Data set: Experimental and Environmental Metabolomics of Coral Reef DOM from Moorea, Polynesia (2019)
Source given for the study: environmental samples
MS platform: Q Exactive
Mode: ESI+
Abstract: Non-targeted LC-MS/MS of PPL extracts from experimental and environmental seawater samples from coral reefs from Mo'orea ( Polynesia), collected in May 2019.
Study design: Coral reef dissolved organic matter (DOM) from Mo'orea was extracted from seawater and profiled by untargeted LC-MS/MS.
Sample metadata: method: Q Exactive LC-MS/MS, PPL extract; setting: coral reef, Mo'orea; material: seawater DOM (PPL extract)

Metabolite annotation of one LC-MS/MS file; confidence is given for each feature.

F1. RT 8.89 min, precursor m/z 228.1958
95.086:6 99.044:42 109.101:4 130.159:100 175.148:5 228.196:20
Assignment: Ion C13H26NO2+, likely [M+H]+ of C13H25NO2; structure open.
Possible structures for C13H25NO2 [M+H]+ (probability): N-octyl-4-oxopentanamide, CCCCCCCCNC(=O)CCC(C)=O (0.35) | not listed (0.65)
Annotated peaks: 228.196: precursor | 175.148: C13H19+ | 130.159: C8H20N+ | 109.101: C8H13+ | 99.044: C5H7O2+ | 95.086: C7H11+

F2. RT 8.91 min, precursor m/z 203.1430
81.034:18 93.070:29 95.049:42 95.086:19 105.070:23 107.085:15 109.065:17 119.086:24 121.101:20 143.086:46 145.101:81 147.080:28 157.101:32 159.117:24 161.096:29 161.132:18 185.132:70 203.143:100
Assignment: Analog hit: alpha-Cyperone | C=C(C)C1C=C2C(C)C(=O)CCC2(C)CC1 | [M+H]+ | delta -16.0313 | -CH4. Formula C14H18O, [M+H]+. The formula is firmer than the structure.
Annotated peaks: 203.143: precursor | 185.132: C14H17+ | 161.132: C12H17+ | 161.096: C11H13O+ | 159.117: C12H15+ | 157.101: C12H13+ | 147.080: C10H11O+ | 145.101: C11H13+ | 143.086: C11H11+ | 121.101: C9H13+ | 119.086: C9H11+ | 109.065: C7H9O+ | 107.085: C8H11+ | 105.070: C8H9+ | 95.086: C7H11+ | 95.049: C6H7O+ | 93.070: C7H9+ | 81.034: C5H5O+

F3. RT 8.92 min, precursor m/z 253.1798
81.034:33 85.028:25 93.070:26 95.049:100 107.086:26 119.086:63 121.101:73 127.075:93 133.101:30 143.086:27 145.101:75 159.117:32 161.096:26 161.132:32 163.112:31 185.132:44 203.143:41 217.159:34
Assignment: Ion formula C15H25O3+; adduct and structure open.
Annotated peaks: 217.159: C15H21O+ | 203.143: C14H19O+ | 185.132: C14H17+ | 163.112: C11H15O+ | 161.132: C12H17+ | 159.117: C12H15+ | 133.101: C10H13+ | 127.075: C7H11O2+ | 121.101: C9H13+ | 119.086: C9H11+ | 107.086: C8H11+ | 95.049: C6H7O+ | 93.070: C7H9+ | 85.028: C4H5O2+ | 81.034: C5H5O+

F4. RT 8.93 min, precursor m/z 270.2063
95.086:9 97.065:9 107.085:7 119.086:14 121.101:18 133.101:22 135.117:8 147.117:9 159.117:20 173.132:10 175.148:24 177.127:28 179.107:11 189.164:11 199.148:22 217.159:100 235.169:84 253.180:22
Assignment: Ion C15H28NO3+, likely [M+NH4]+ of C15H24O3; structure open.
Annotated peaks: 253.180: C15H25O3+ | 235.169: C15H23O2+ | 217.159: C15H21O+ | 199.148: C15H19+ | 189.164: C14H21+ | 177.127: C12H17O+ | 175.148: C13H19+ | 173.132: C13H17+ | 159.117: C12H15+ | 147.117: C11H15+ | 135.117: C10H15+ | 133.101: C10H13+ | 121.101: C9H13+ | 119.086: C9H11+ | 107.085: C8H11+ | 97.065: C6H9O+ | 95.086: C7H11+

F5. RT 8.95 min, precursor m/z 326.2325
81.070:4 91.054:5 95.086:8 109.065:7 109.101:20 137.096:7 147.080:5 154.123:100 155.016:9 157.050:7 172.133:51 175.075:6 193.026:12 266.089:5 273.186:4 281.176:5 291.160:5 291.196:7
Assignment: Ion formula C18H32NO4+; adduct and structure open.
Annotated peaks: 291.196: C18H27O3+ | 273.186: C18H25O2+ | 175.075: C11H11O2+ | 172.133: C9H18NO2+ | 157.050: C7H9O4+ | 154.123: C9H16NO+ | 147.080: C10H11O+ | 137.096: C9H13O+ | 109.101: C8H13+ | 109.065: C7H9O+ | 95.086: C7H11+ | 91.054: C7H7+ | 81.070: C6H9+

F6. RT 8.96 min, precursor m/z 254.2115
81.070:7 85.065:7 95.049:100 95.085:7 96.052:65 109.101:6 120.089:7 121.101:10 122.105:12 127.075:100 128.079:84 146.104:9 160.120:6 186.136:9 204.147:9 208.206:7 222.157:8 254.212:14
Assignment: Ion formula C15H28NO2+; adduct and structure open.
Annotated peaks: 254.212: precursor | 208.206: C14H26N+ | 127.075: C7H11O2+ | 121.101: C9H13+ | 109.101: C8H13+ | 95.085: C7H11+ | 95.049: C6H7O+ | 85.065: C5H9O+ | 81.070: C6H9+

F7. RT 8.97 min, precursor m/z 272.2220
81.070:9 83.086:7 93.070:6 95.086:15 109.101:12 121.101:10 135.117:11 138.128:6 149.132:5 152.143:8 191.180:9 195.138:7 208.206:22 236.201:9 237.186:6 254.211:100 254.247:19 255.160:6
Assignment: Ion C15H30NO3+, likely [M+H]+ of C15H29NO3; structure open.
Possible structures for C15H29NO3 [M+H]+ (probability): 15-amino-15-oxopentadecanoic acid, NC(=O)CCCCCCCCCCCCCC(=O)O (in silico) (0.16) | not listed (0.84)
Annotated peaks: 254.211: C15H28NO2+ | 237.186: C15H25O2+ | 236.201: C15H26NO+ | 208.206: C14H26N+ | 195.138: C12H19O2+ | 191.180: C14H23+ | 152.143: C10H18N+ | 149.132: C11H17+ | 138.128: C9H16N+ | 135.117: C10H15+ | 121.101: C9H13+ | 109.101: C8H13+ | 95.086: C7H11+ | 93.070: C7H9+ | 83.086: C6H11+ | 81.070: C6H9+

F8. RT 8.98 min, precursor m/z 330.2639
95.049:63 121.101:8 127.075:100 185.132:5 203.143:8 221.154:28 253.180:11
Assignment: Ion C18H36NO4+, likely [M+NH4]+ of C18H32O4; structure open.
Annotated peaks: 253.180: C15H25O3+ | 127.075: C7H11O2+ | 121.101: C9H13+ | 95.049: C6H7O+

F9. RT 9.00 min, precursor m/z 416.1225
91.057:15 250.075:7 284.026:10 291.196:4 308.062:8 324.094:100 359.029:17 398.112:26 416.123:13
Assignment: Not annotated.

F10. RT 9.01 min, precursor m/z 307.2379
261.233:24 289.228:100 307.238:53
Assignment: Ion formula C18H31N2O2+; adduct and structure open.
Annotated peaks: 307.238: precursor | 289.228: C18H29N2O+ | 261.233: C17H29N2+

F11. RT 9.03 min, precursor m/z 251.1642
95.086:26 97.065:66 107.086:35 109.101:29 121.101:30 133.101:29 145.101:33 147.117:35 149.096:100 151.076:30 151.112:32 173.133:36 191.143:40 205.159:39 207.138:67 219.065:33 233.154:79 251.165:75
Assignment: Ion C15H23O3+, likely [M+H]+ of C15H22O3; structure open.
Annotated peaks: 251.165: precursor | 233.154: C15H21O2+ | 207.138: C13H19O2+ | 205.159: C14H21O+ | 191.143: C13H19O+ | 173.133: C13H17+ | 151.112: C10H15O+ | 151.076: C9H11O2+ | 149.096: C10H13O+ | 147.117: C11H15+ | 145.101: C11H13+ | 133.101: C10H13+ | 121.101: C9H13+ | 109.101: C8H13+ | 107.086: C8H11+ | 97.065: C6H9O+ | 95.086: C7H11+

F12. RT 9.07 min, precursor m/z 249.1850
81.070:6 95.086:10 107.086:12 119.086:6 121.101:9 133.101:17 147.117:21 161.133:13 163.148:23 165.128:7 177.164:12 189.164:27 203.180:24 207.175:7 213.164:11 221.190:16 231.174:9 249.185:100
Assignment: Ion formula C16H25O2+; adduct and structure open.
Annotated peaks: 249.185: precursor | 231.174: C16H23O+ | 221.190: C15H25O+ | 213.164: C16H21+ | 207.175: C14H23O+ | 203.180: C15H23+ | 189.164: C14H21+ | 177.164: C13H21+ | 165.128: C11H17O+ | 163.148: C12H19+ | 161.133: C12H17+ | 147.117: C11H15+ | 133.101: C10H13+ | 121.101: C9H13+ | 119.086: C9H11+ | 107.086: C8H11+ | 95.086: C7H11+ | 81.070: C6H9+

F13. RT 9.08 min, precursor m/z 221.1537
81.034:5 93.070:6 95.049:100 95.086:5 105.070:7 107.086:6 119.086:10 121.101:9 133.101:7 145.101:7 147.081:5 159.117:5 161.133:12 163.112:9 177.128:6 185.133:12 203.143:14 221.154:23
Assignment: Ion formula C14H21O2+; adduct and structure open.
Annotated peaks: 221.154: precursor | 203.143: C14H19O+ | 185.133: C14H17+ | 177.128: C12H17O+ | 163.112: C11H15O+ | 161.133: C12H17+ | 159.117: C12H15+ | 147.081: C10H11O+ | 145.101: C11H13+ | 133.101: C10H13+ | 121.101: C9H13+ | 119.086: C9H11+ | 107.086: C8H11+ | 105.070: C8H9+ | 95.086: C7H11+ | 95.049: C6H7O+ | 93.070: C7H9+ | 81.034: C5H5O+

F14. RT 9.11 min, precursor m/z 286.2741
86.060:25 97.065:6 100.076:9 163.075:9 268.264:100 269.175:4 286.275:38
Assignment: Ion C17H36NO2+, likely [M+H]+ of C17H35NO2; structure open.
Annotated peaks: 286.275: precursor | 268.264: C17H34NO+ | 100.076: C5H10NO+ | 97.065: C6H9O+ | 86.060: C4H8NO+

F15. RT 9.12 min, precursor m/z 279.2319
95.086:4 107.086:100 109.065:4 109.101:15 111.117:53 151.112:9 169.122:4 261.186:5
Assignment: Ion formula C18H31O2+; adduct and structure open.
Annotated peaks: 169.122: C10H17O2+ | 151.112: C10H15O+ | 111.117: C8H15+ | 109.101: C8H13+ | 109.065: C7H9O+ | 107.086: C8H11+ | 95.086: C7H11+

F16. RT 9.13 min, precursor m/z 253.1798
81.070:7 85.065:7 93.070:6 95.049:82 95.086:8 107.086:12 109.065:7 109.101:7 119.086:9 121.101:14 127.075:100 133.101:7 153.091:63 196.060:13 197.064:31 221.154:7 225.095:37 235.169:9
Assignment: Ion C15H25O3+, likely [M+H]+ of C15H24O3; structure open.
Annotated peaks: 235.169: C15H23O2+ | 221.154: C14H21O2+ | 153.091: C9H13O2+ | 133.101: C10H13+ | 127.075: C7H11O2+ | 121.101: C9H13+ | 119.086: C9H11+ | 109.101: C8H13+ | 109.065: C7H9O+ | 107.086: C8H11+ | 95.086: C7H11+ | 95.049: C6H7O+ | 93.070: C7H9+ | 85.065: C5H9O+ | 81.070: C6H9+

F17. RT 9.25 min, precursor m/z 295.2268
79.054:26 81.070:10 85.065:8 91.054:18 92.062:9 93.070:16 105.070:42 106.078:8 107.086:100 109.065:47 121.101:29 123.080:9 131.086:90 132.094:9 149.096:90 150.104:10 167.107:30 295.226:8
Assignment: Ion formula C18H31O3+; adduct and structure open.
Annotated peaks: 295.226: precursor | 167.107: C10H15O2+ | 149.096: C10H13O+ | 131.086: C10H11+ | 123.080: C8H11O+ | 121.101: C9H13+ | 109.065: C7H9O+ | 107.086: C8H11+ | 105.070: C8H9+ | 93.070: C7H9+ | 91.054: C7H7+ | 85.065: C5H9O+ | 81.070: C6H9+ | 79.054: C6H7+

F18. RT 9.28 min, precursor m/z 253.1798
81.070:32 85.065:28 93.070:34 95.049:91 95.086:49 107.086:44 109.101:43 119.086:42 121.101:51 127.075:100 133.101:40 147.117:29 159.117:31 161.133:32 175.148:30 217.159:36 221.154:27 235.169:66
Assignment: Ion C15H25O3+, likely [M+H]+ of C15H24O3; structure open.
Annotated peaks: 235.169: C15H23O2+ | 221.154: C14H21O2+ | 217.159: C15H21O+ | 175.148: C13H19+ | 161.133: C12H17+ | 159.117: C12H15+ | 147.117: C11H15+ | 133.101: C10H13+ | 127.075: C7H11O2+ | 121.101: C9H13+ | 119.086: C9H11+ | 109.101: C8H13+ | 107.086: C8H11+ | 95.086: C7H11+ | 95.049: C6H7O+ | 93.070: C7H9+ | 85.065: C5H9O+ | 81.070: C6H9+

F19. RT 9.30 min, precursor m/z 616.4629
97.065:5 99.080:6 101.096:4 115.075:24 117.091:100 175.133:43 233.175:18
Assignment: [M+NH4]+ of C30H62O11: PPG (10), CC(O)COC(C)COC(C)COC(C)COC(C)COC(C)COC(C)COC(C)COC(C)COC(C)CO, or an isomer much like it. Likely class: Organooxygen compounds.
Possible structures for C30H62O11 [M+NH4]+ (probability): PPG (10), CC(O)COC(C)COC(C)COC(C)COC(C)COC(C)COC(C)COC(C)COC(C)COC(C)CO (0.48) | CC(O)COC(C)COC(C)COC(C)COC(C)COCC(C)OCC(C)OCC(C)OCC(C)OCC(C)O (0.10) | not listed (0.42)
Annotated peaks: 233.175: C12H25O4+ | 175.133: C9H19O3+ | 117.091: C6H13O2+ | 115.075: C6H11O2+ | 101.096: C6H13O+ | 99.080: C6H11O+ | 97.065: C6H9O+

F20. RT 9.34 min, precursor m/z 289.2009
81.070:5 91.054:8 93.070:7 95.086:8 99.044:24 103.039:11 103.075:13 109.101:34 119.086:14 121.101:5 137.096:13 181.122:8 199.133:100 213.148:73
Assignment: Ion C15H29O5+, likely [M+H]+ of C15H28O5; structure open.
Annotated peaks: 213.148: C12H21O3+ | 199.133: C11H19O3+ | 137.096: C9H13O+ | 121.101: C9H13+ | 119.086: C9H11+ | 109.101: C8H13+ | 103.075: C5H11O2+ | 103.039: C4H7O3+ | 99.044: C5H7O2+ | 95.086: C7H11+ | 93.070: C7H9+ | 91.054: C7H7+ | 81.070: C6H9+

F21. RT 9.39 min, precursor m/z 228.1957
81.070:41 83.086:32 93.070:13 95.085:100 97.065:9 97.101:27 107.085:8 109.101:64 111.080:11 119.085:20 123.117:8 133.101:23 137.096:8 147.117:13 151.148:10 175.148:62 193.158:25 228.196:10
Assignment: Ion formula C13H26NO2+; adduct and structure open.
Annotated peaks: 228.196: precursor | 193.158: C13H21O+ | 175.148: C13H19+ | 151.148: C11H19+ | 147.117: C11H15+ | 133.101: C10H13+ | 123.117: C9H15+ | 119.085: C9H11+ | 111.080: C7H11O+ | 109.101: C8H13+ | 107.085: C8H11+ | 97.101: C7H13+ | 97.065: C6H9O+ | 95.085: C7H11+ | 93.070: C7H9+ | 83.086: C6H11+ | 81.070: C6H9+

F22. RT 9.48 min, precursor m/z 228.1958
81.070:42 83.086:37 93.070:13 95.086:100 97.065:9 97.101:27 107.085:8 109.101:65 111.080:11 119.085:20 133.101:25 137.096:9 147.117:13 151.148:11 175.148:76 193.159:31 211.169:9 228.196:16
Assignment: Ion formula C13H26NO2+; adduct and structure open.
Annotated peaks: 228.196: precursor | 211.169: C13H23O2+ | 193.159: C13H21O+ | 175.148: C13H19+ | 151.148: C11H19+ | 147.117: C11H15+ | 133.101: C10H13+ | 119.085: C9H11+ | 111.080: C7H11O+ | 109.101: C8H13+ | 107.085: C8H11+ | 97.101: C7H13+ | 97.065: C6H9O+ | 95.086: C7H11+ | 93.070: C7H9+ | 83.086: C6H11+ | 81.070: C6H9+

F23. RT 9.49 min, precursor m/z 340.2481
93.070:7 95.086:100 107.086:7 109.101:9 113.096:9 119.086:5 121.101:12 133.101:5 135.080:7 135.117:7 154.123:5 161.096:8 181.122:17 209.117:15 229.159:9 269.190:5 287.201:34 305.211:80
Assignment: Ion formula C19H34NO4+; adduct and structure open.
Annotated peaks: 305.211: C19H29O3+ | 287.201: C19H27O2+ | 269.190: C19H25O+ | 229.159: C16H21O+ | 209.117: C12H17O3+ | 181.122: C11H17O2+ | 161.096: C11H13O+ | 154.123: C9H16NO+ | 135.117: C10H15+ | 135.080: C9H11O+ | 133.101: C10H13+ | 121.101: C9H13+ | 119.086: C9H11+ | 113.096: C7H13O+ | 109.101: C8H13+ | 107.086: C8H11+ | 95.086: C7H11+ | 93.070: C7H9+

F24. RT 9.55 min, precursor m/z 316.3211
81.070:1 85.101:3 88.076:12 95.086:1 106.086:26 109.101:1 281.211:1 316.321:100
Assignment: Ion formula C19H42NO2+; adduct and structure open.
Annotated peaks: 316.321: precursor | 109.101: C8H13+ | 95.086: C7H11+ | 85.101: C6H13+ | 81.070: C6H9+

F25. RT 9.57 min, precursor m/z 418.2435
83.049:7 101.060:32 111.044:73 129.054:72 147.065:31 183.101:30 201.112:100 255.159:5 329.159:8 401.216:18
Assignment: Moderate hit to (AA-BD)2 cylic, O1CCCCOC(=O)CCCCC(=O)OCCCCOC(=O)CCCCC1=O; C20H32O8 as [M+NH4]+. The formula is firmer than the structure.
Annotated peaks: 401.216: C20H33O8+ | 255.159: C14H23O4+ | 201.112: C10H17O4+ | 183.101: C10H15O3+ | 147.065: C6H11O4+ | 129.054: C6H9O3+ | 111.044: C6H7O2+ | 101.060: C5H9O2+ | 83.049: C5H7O+

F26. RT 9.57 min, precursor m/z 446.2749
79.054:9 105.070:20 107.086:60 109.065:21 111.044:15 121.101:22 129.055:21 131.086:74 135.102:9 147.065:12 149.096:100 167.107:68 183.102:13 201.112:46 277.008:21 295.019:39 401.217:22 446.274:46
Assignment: Ion C22H40NO8+, likely [M+NH4]+ of C22H36O8; structure open.
Annotated peaks: 446.274: precursor | 401.217: C20H33O8+ | 201.112: C10H17O4+ | 183.102: C10H15O3+ | 167.107: C10H15O2+ | 149.096: C10H13O+ | 147.065: C6H11O4+ | 135.102: C6H15O3+ | 131.086: C10H11+ | 129.055: C6H9O3+ | 121.101: C9H13+ | 111.044: C6H7O2+ | 109.065: C7H9O+ | 107.086: C8H11+ | 105.070: C8H9+ | 79.054: C6H7+

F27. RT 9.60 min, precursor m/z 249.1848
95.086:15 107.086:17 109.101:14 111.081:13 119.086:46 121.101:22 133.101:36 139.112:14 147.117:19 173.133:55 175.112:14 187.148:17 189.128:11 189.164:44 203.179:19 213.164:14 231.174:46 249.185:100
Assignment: Ion formula C16H25O2+; adduct and structure open.
Annotated peaks: 249.185: precursor | 231.174: C16H23O+ | 213.164: C16H21+ | 203.179: C15H23+ | 189.164: C14H21+ | 189.128: C13H17O+ | 187.148: C14H19+ | 175.112: C12H15O+ | 173.133: C13H17+ | 147.117: C11H15+ | 139.112: C9H15O+ | 133.101: C10H13+ | 121.101: C9H13+ | 119.086: C9H11+ | 111.081: C7H11O+ | 109.101: C8H13+ | 107.086: C8H11+ | 95.086: C7H11+

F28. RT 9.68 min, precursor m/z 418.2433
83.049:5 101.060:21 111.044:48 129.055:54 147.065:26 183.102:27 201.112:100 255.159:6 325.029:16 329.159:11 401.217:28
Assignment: Tentative: (AA-BD)2 cylic (C20H32O8, [M+NH4]+), O=C1CCCCC(=O)OCCCCOC(=O)CCCCC(=O)OCCCCO1, or a close isomer.
Annotated peaks: 401.217: C20H33O8+ | 255.159: C14H23O4+ | 201.112: C10H17O4+ | 183.102: C10H15O3+ | 147.065: C6H11O4+ | 129.055: C6H9O3+ | 111.044: C6H7O2+ | 101.060: C5H9O2+ | 83.049: C5H7O+

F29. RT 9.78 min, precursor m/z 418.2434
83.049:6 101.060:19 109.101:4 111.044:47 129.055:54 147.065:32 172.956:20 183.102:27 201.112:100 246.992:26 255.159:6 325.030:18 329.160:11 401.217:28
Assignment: Ion formula C20H36NO8+; adduct and structure open.
Annotated peaks: 401.217: C20H33O8+ | 329.160: C16H25O7+ | 255.159: C14H23O4+ | 201.112: C10H17O4+ | 183.102: C10H15O3+ | 147.065: C6H11O4+ | 129.055: C6H9O3+ | 111.044: C6H7O2+ | 109.101: C8H13+ | 101.060: C5H9O2+ | 83.049: C5H7O+
